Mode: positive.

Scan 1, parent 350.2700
58.0655 (12, C3H8N+), 81.0700 (6, C6H9+), 86.0965 (6, C5H12N+), 91.0541 (41, C7H7+), 92.0575 (4), 95.0855 (5, C7H11+), 107.0856 (5, C8H11+), 145.1011 (6, C11H13+), 227.1065 (6), 242.2115 (7, C14H28NO2+), 251.1801 (5, C19H23+ (loss of C2H13NO3)), 258.2061 (20, C14H28NO3+ (loss of C7H8)), 269.1893 (12, C19H25O+ (loss of C2H11NO2)), 287.1986 (8, C19H27O2+ (loss of C2H9NO)), 297.1836 (6), 315.1943 (15), 333.2111 (6), 350.2689 (100, precursor)
-> Ion formula C21H36NO3+; adduct and structure open. Estimated probability 0.92. tR 176 s.

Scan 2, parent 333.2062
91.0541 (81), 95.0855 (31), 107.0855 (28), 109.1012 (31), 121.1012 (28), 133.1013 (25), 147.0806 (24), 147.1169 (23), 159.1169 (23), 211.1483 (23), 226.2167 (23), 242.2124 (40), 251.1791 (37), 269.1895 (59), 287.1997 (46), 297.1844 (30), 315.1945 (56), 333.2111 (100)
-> Not annotated. tR 179 s.

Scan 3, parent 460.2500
81.0699 (11, C6H9+), 126.0221 (100, C2H8NO3S+), 157.1011 (10, C12H13+), 159.1168 (14, C12H15+), 161.1325 (10, C12H17+), 185.1326 (10, C14H17+), 199.1484 (22, C15H19+), 208.0639 (50, C7H14NO4S+), 209.1327 (12, C16H17+), 225.1635 (9, C17H21+), 227.1431 (16, C16H19O+), 235.1479 (17, C18H19+), 253.1587 (17, C18H21O+), 317.2256 (22, C24H29+), 335.2362 (85, C24H31O+), 336.2398 (27), 337.2514 (15, C24H33O+), 460.2516 (54, precursor)
-> Ion formula probably C26H38NO4S+. Estimated probability 0.53. tR 184 s.

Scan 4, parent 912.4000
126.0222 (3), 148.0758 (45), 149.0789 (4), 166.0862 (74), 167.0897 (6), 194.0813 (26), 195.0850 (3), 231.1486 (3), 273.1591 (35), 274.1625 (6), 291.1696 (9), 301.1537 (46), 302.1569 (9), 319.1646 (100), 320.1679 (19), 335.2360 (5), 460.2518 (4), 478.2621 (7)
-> Unknown. tR 184 s.

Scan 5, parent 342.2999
55.0547 (1, C4H7+), 69.0706 (1, C5H9+), 70.0659 (1, C4H8N+), 81.0699 (1, C6H9+), 83.0856 (1, C6H11+), 86.0964 (1, C5H12N+), 95.0855 (1, C7H11+), 97.1011 (1, C7H13+), 107.0856 (1, C8H11+), 109.1023 (1, C8H13+), 121.1012 (1, C9H13+), 126.0235 (1), 170.1561 (1), 177.1274 (2, C12H17O+), 188.1646 (4, C10H22NO2+), 200.2010 (3, C12H26NO+), 219.1375 (1), 342.3002 (100, precursor)
-> Ion formula C20H40NO3+; adduct and structure open. Class: Fatty Acyls. Estimated probability 0.92. tR 199 s.

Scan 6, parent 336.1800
76.0395 (2), 81.0700 (3), 138.0915 (3), 165.0911 (100, C10H13O2+), 166.0946 (12), 184.0970 (10, C9H14NO3+), 243.1378 (3), 261.1480 (13, C16H21O3+ (loss of C2H5NO2)), 262.1515 (3), 336.1797 (3, precursor)
-> Ion formula C18H26NO5+; adduct and structure open. Class: Carboxylic acids and derivatives. Estimated probability 1.00. tR 207 s.

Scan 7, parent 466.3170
76.0395 (94, C2H6NO2+), 76.0759 (31), 81.0701 (32, C6H9+), 95.0855 (27, C7H11+), 139.0505 (44), 147.1169 (29, C11H15+), 158.0813 (31, C7H12NO3+), 159.1169 (50, C12H15+), 161.1325 (37, C12H17+), 199.1486 (31, C15H19+), 209.1326 (30, C16H17+), 299.1388 (62), 319.2419 (52, C24H31+), 337.2522 (97, C24H33O+), 338.2556 (30), 412.2830 (100, C26H38NO3+ (loss of 3 H2O)), 413.2978 (35), 430.3037 (54)
-> Tentative: glycocholic acid (C26H43NO6, [M+H]+), C12(C)CCC(O)CC1CC(O)C1C2CC(O)C2(C)C(C(C)CCC(=O)NCC(=O)O)CCC12, or a close isomer. (Lipids and lipid-like molecules > Steroids and steroid derivatives). tR 211 s.

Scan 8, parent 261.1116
91.0542 (11, C7H7+), 93.0699 (3), 119.0492 (6, C8H7O+), 123.0442 (58, C7H7O2+), 123.0803 (4), 124.0471 (5), 137.0600 (65, C8H9O2+), 138.0632 (7), 139.0756 (15, C8H11O2+), 151.0755 (100, C9H11O2+), 152.0788 (11), 261.1116 (42, precursor)
-> Ion formula C15H17O4+; adduct and structure open. Class: Stilbenes. Estimated probability 1.00. tR 211 s.

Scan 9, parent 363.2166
91.0542 (29, C7H7+), 97.0648 (27, C6H9O+), 107.0857 (29, C8H11+), 121.0649 (76, C8H9O+), 123.0805 (37, C8H11O+), 133.1012 (24, C10H13+), 159.1167 (31, C12H15+), 253.1950 (28, C19H25+), 273.1847 (32, C18H25O2+ (loss of C3H6O3)), 281.1578 (37), 281.1939 (36), 283.1690 (29, C19H23O2+ (loss of C2H8O3)), 299.2046 (25), 309.1842 (44, C21H25O2+ (loss of 3 H2O)), 319.1904 (40, C19H27O4+ (loss of C2H4O)), 327.2373 (35), 345.2119 (47), 363.2167 (100, precursor)
-> Ion C21H31O5+, likely [M+H]+ of C21H30O5; structure open. Class: Steroids and steroid derivatives. Estimated probability 0.92. tR 214 s.
Candidates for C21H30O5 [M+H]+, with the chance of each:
- 0.13 Hydrocortisone, CC12CCC(=O)C=C1CCC1C2C(O)CC2(C)C1CCC2(O)C(=O)CO
- 0.07 6-Hydroxycorticosterone, CC12CCC(=O)C=C1C(O)CC1C2C(O)CC2(C)C(C(=O)CO)CCC12
- 0.06 CC12CCC(=O)C=C1CCC1C2C(O)CC2(C=O)C(C(O)CO)CCC12
- 0.05 CC12CCC(=O)C=C1CCC1C2C(O)CC2(C)C(C(=O)C(O)O)CCC12
- 0.69 none of these

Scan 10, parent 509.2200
81.0700 (4, C6H9+), 93.0700 (3), 95.0865 (6, C7H11+), 100.0757 (31), 102.0914 (6), 107.0858 (4), 109.1026 (5), 118.0864 (7), 121.1014 (4, C9H13+), 145.1032 (4), 147.1171 (3), 165.0935 (3), 411.2507 (100, C24H36NaO4+ (loss of H2O4S)), 412.2540 (32), 413.2635 (11, C24H38NaO4+ (loss of O4S)), 429.2615 (51, C24H38NaO5+ (loss of SO3)), 430.2653 (16), 472.3426 (4)
-> Ion C24H38NaO8S+, likely [M+Na]+ of C24H38O8S; structure open. Class: Steroids and steroid derivatives. Estimated probability 0.94. tR 224 s.
Candidates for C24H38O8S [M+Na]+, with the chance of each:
- 0.07 CC(CCC(=O)O)C1CCC2C3C(OS(=O)(=O)O)CC4CC(=O)CCC4(C)C3CC(O)C12C
- 0.04 CC(CCC(=O)O)C1CCC2C3C(O)CC4CC(OS(=O)(=O)O)CCC4(C)C3CC(=O)C12C (in silico)
- 0.89 none of these

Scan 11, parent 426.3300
81.0700 (9, C6H9+), 95.0854 (9, C7H11+), 107.0857 (7, C8H11+), 119.0858 (7, C9H11+), 133.1013 (6, C10H13+), 145.1014 (8, C11H13+), 147.1170 (8, C11H15+), 159.1168 (12, C12H15+), 161.1324 (7, C12H17+), 199.1486 (7, C15H19+), 213.1639 (8, C16H21+), 337.2526 (8), 354.2514 (7), 355.2632 (100), 356.2664 (32), 372.2619 (8), 373.2738 (47), 374.2776 (15)
-> Level 4: C23H40N2O4 | [M+NH4]+. tR 227 s.

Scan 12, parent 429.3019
81.0700 (10), 95.0855 (19, C7H11+), 107.0856 (11, C8H11+), 109.1014 (11, C8H13+), 119.0857 (8, C9H11+), 121.1012 (9, C9H13+), 133.1015 (8, C10H13+), 145.1013 (14, C11H13+), 147.1172 (9, C11H15+), 157.1032 (10), 159.1188 (18), 162.1124 (19), 253.1947 (12, C19H25+), 269.1899 (8, C19H25O+), 393.2792 (20, C27H37O2+ (loss of 2 H2O)), 411.2896 (48, C27H39O3+ (loss of H2O)), 412.2933 (17), 429.3017 (100, precursor)
-> Level 3: related to the [M+H-2H2O]+ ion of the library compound, CC(CCCC(C)C1CCC2C3C(O)CC4CC(O)C(O)CC4(C)C3CC(O)C12C)C(=O)O, with -H2 (-2.0157 Da). That gives C27H41O4+. The link is tentative. tR 228 s.

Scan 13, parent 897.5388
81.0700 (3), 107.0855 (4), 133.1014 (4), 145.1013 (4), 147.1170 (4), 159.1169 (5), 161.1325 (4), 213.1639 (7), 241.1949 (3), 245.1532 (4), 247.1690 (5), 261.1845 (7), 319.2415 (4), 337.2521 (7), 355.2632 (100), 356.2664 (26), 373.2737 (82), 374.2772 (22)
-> Not annotated. tR 231 s.

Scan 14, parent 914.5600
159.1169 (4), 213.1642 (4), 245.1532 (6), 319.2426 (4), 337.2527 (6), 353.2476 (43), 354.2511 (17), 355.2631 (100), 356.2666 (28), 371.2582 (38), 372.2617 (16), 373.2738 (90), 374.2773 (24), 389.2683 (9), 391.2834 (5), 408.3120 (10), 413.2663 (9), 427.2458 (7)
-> Unassigned. tR 231 s.

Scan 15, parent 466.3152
76.0395 (55, C2H6NO2+), 81.0700 (28, C6H9+), 107.0856 (28, C8H11+), 147.1169 (27, C11H15+), 158.0810 (26, C7H12NO3+), 159.1168 (50, C12H15+), 199.1487 (29, C15H19+), 209.1329 (35, C16H17+), 213.1640 (43, C16H21+), 227.1434 (32, C16H19O+), 319.2417 (55, C24H31+), 337.2520 (86, C24H33O+), 338.2553 (26), 355.2632 (41, C24H35O2+), 412.2835 (100, C26H38NO3+ (loss of 3 H2O)), 413.3002 (64), 430.2943 (75, C26H40NO4+ (loss of 2 H2O)), 431.3145 (35)
-> Level 3: C26H43NO6 | [M+H]+ | glycocholic acid or isomer | CC(CCC(=O)NCC(=O)O)C1CCC2C3C(O)CC4CC(O)CCC4(C)C3CC(O)C12C. Belongs to Lipids and lipid-like molecules > Steroids and steroid derivatives. tR 235 s.

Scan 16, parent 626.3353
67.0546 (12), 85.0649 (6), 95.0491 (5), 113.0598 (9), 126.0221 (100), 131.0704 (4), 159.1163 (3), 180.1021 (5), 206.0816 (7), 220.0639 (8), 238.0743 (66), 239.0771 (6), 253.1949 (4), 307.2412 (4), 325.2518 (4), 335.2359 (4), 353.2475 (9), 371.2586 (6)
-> No annotation. tR 236 s.

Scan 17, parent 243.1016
91.0542 (12, C7H7+), 105.0699 (8, C8H9+), 107.0492 (18, C7H7O+), 119.0493 (22, C8H7O+), 121.0649 (40, C8H9O+), 123.0441 (8, C7H7O2+), 133.0650 (24, C9H9O+), 135.0443 (4, C8H7O2+), 137.0600 (5, C8H9O2+), 149.0598 (31, C9H9O2+ (loss of C6H6O)), 150.0650 (4), 151.0755 (19, C9H11O2+ (loss of C6H4O)), 165.0698 (4, C13H9+ (loss of C2H6O3)), 183.0806 (6, C13H11O+ (loss of C2H4O2)), 211.0754 (5, C14H11O2+ (loss of CH4O)), 224.1245 (5), 225.0911 (5, C15H13O2+ (loss of H2O)), 243.1013 (100, precursor)
-> Ion formula C15H15O3+; adduct and structure open. Class: Stilbenes. Estimated probability 1.00. tR 238 s.

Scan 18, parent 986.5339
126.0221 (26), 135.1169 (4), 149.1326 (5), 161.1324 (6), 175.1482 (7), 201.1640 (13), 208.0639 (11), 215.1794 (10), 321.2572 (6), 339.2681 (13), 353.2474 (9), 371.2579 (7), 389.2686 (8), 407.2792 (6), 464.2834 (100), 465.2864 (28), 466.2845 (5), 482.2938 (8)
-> No confident match or formula. tR 245 s.

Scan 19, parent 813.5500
213.1638 (13, C16H21+), 227.1430 (10, C16H19O+), 243.1375 (16, C16H19O2+), 245.1532 (12, C16H21O2+), 271.1686 (12, C18H23O2+), 307.2409 (15, C23H31+), 317.2258 (9, C24H29+), 325.2519 (15, C23H33O+), 335.2363 (27, C24H31O+), 353.2474 (100, C24H33O2+), 354.2508 (24), 355.2621 (13, C24H35O2+), 371.2580 (97, C24H35O3+), 372.2613 (23), 389.2685 (69, C24H37O4+), 390.2719 (17), 407.2792 (34, C24H39O5+), 408.2825 (9)
-> Ion formula C48H77O10+; adduct and structure open. Class: Steroids and steroid derivatives. Estimated probability 1.00. tR 245 s.

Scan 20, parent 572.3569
81.0701 (10), 136.0760 (46, C8H10NO+ tyrosine immonium), 159.1168 (12, C12H15+), 165.0547 (37, C9H9O3+ (piece *C(Cc1ccc(O)cc1)C(=O)O)), 182.0815 (100, C9H12NO3+ (piece *NC(Cc1ccc(O)cc1)C(=O)O)), 183.0850 (11), 184.0736 (10), 209.1329 (21, C16H17+), 213.1642 (12, C16H21+), 227.1433 (17, C16H19O+), 264.1227 (11, C14H18NO4+ (piece *C(C)CCC(=O)NC(Cc1ccc(O)cc1)C(=O)O)), 319.2414 (26, C24H31+), 337.2523 (57, C24H33O+), 338.2560 (18), 502.3005 (13), 518.3276 (49, C33H44NO4+ (loss of 3 H2O)), 519.3306 (22), 536.3408 (13, C33H46NO5+ (loss of 2 H2O))
-> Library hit: Tyr-CA; C33H49NO7; [M+H]+; CC(CCC(=O)NC(Cc1ccc(O)cc1)C(=O)O)C1CCC2C3C(O)CC4CC(O)CCC4(C)C3CC(O)C12C. No standard was run, so an isomer is possible. tR 251 s.

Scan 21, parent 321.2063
81.0700 (36, C6H9+), 83.0865 (26, C6H11+), 91.0552 (32, C7H7+), 95.0866 (30, C7H11+), 99.0805 (54, C6H11O+), 107.0868 (28, C8H11+), 109.1015 (36, C8H13+), 127.0757 (73, C7H11O2+), 145.1035 (31), 147.1169 (35, C11H15+), 171.1196 (41), 177.1302 (33), 189.1284 (34, C13H17O+), 205.1255 (27), 257.1897 (98, C18H25O+ (loss of CH2O2 + H2O)), 275.2005 (52, C18H27O2+ (loss of CH2O2)), 303.1996 (28), 321.2060 (100, precursor)
-> Ion C19H29O4+, likely [M+H]+ of C19H28O4; structure open. Estimated probability 0.70. tR 251 s.

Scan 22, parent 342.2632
60.0812 (10, C3H10N+), 81.0700 (5, C6H9+), 85.0285 (100, C4H5O2+), 86.0318 (5), 93.0699 (3), 95.0856 (5, C7H11+), 107.0857 (4), 109.1013 (3), 119.0857 (3), 121.1014 (4), 135.1169 (3), 144.1021 (4), 147.1172 (4, C11H15+), 163.1477 (5, C12H19+), 181.1587 (3), 283.1893 (9, C16H27O4+ (loss of C3H9N)), 325.2485 (3), 342.2640 (41, precursor)
-> [M+H]+ of CAR 12:1, C19H35NO4 (rule-based lipid annotation). The chain is known only by its carbons and double bonds. tR 264 s.

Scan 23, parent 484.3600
81.0700 (9, C6H9+), 95.0855 (11, C7H11+), 107.0856 (9, C8H11+), 109.1012 (8, C8H13+), 119.0856 (8, C9H11+), 121.1013 (11, C9H13+), 126.0221 (9), 133.1016 (8, C10H13+), 145.1013 (10, C11H13+), 147.1170 (9, C11H15+), 159.1168 (14, C12H15+), 161.1346 (8), 213.1671 (8), 395.2949 (10, C27H39O2+ (loss of H11NO4)), 413.3053 (100, C27H41O3+ (loss of H9NO3)), 414.3087 (34), 431.3161 (55, C27H43O4+ (loss of 2 H2O + NH3)), 432.3191 (20)
-> Ion C27H50NO6+, likely [M+NH4]+ of C27H46O6; structure open. Class: Steroids and steroid derivatives. Estimated probability 0.96. tR 266 s.
Candidates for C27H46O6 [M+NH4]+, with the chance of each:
- 0.13 CC(CCC(O)C(C)C(=O)O)C1CCC2C3C(O)CC4CC(O)CCC4(C)C3CC(O)C12C
- 0.11 CC(CCCC(C)(O)C(=O)O)C1CCC2C3C(O)CC4CC(O)CCC4(C)C3CC(O)C12C
- 0.03 CC(CCC(O)C(C)C(=O)O)C1C(O)CC2C3C(O)CC4CC(O)CCC4(C)C3CCC21C
- 0.73 none of these

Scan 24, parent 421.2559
81.0700 (21, C6H9+), 93.0699 (22, C7H9+), 95.0855 (55, C7H11+), 107.0855 (14, C8H11+), 109.1014 (13, C8H13+), 119.0859 (16, C9H11+), 121.1012 (15, C9H13+), 126.0223 (34), 133.1017 (13, C10H13+), 135.1168 (14, C10H15+), 159.1166 (16, C12H15+), 321.2202 (16, C23H29O+), 339.2321 (100, C23H31O2+ (loss of CH6O4)), 340.2347 (29), 357.2425 (67, C23H33O3+ (loss of CH2O2 + H2O)), 358.2451 (17), 369.2435 (16), 387.2535 (16)
-> Ion formula C24H37O6+; adduct and structure open. Class: Steroids and steroid derivatives. Estimated probability 1.00. tR 271 s.

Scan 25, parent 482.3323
75.0265 (100, C3H7S+), 92.0528 (32, C3H10NS+), 107.0856 (5, C8H11+), 126.0221 (5), 159.1170 (6, C12H15+), 174.0949 (14, C8H16NOS+), 199.1485 (6, C15H19+), 209.1326 (12, C16H17+), 213.1639 (11, C16H21+), 227.1436 (9, C16H19O+), 227.1789 (7, C17H23+), 319.2416 (15, C24H31+), 337.2522 (29, C24H33O+), 338.2553 (9), 428.2986 (62, C27H42NOS+ (loss of 3 H2O)), 429.3018 (24), 446.3092 (15, C27H44NO2S+ (loss of 2 H2O)), 447.3087 (5)
-> Level 3: related to the [M+H]+ ion of Met-CA, CSCCC(NC(=O)CCC(C)C1CCC2C3C(O)CC4CC(O)CCC4(C)C3CC(O)C12C)C(=O)O, with -C2H2O2 (-58.0055 Da). Formula C27H47NO4S, [M+H]+. The formula is firmer than the structure. tR 271 s.

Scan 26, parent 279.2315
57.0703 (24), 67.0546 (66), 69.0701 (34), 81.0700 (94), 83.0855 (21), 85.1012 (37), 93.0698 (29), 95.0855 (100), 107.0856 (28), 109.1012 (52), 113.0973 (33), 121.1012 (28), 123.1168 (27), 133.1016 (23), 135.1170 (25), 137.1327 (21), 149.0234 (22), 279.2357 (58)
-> Not annotated. tR 276 s.

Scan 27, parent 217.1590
57.0703 (3), 71.0858 (3), 147.0808 (6, C10H11O+ (loss of C5H10)), 161.0961 (100, C11H13O+ (loss of C4H8)), 162.0995 (15), 175.1118 (16, C12H15O+ (loss of C3H6)), 176.1153 (2), 217.1588 (36, precursor)
-> Ion formula C15H21O+; adduct and structure open. Estimated probability 1.00. tR 277 s.

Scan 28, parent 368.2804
60.0812 (15, C3H10N+), 67.0546 (4, C5H7+), 69.0702 (6, C5H9+), 81.0700 (10, C6H9+), 85.0285 (100, C4H5O2+), 86.0318 (5), 93.0698 (5, C7H9+), 95.0855 (8, C7H11+), 105.0700 (5, C8H9+), 107.0855 (6, C8H11+), 109.1013 (7, C8H13+), 119.0857 (5, C9H11+), 133.1013 (6, C10H13+), 147.1169 (5, C11H15+), 159.1170 (5, C12H15+), 161.1325 (5, C12H17+), 189.1641 (6, C14H21+), 368.2797 (49, precursor)
-> Ion formula C21H38NO4+; adduct and structure open. Class: Fatty Acyls. Estimated probability 1.00. tR 280 s.

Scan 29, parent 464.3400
81.0700 (23, C6H9+), 90.0550 (80, C3H8NO2+), 95.0856 (30, C7H11+), 104.1070 (28, C5H14NO+), 126.0222 (34), 135.1170 (23, C10H15+), 147.1169 (20, C11H15+), 159.1167 (22, C12H15+), 184.0737 (35, C9H12O4+•), 201.1644 (23, C15H21+), 215.1799 (26, C16H23+), 321.2570 (27, C24H33+), 339.2682 (50, C24H35O+), 395.2951 (37), 413.3050 (78), 428.3164 (100, C27H42NO3+ (loss of 2 H2O)), 429.3189 (36), 431.3158 (45)
-> Tentative: Alanine conjugated chenodeoxycholic acid (C27H45NO5, [M+H]+), CC(NC(=O)CCC(C)C1CCC2C3C(O)CC4CC(O)CCC4(C)C3CCC12C)C(=O)O, or a close isomer. tR 283 s.

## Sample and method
Sample origin: Mus musculus
Instrument: Q Exactive
Sample: method: RPLC positive mode Q Exactive; health: healthy; medium: high-fat diet; material: feces; time: age 15 weeks; genotype: Ldlr knockout; treatment: air (control)
Study: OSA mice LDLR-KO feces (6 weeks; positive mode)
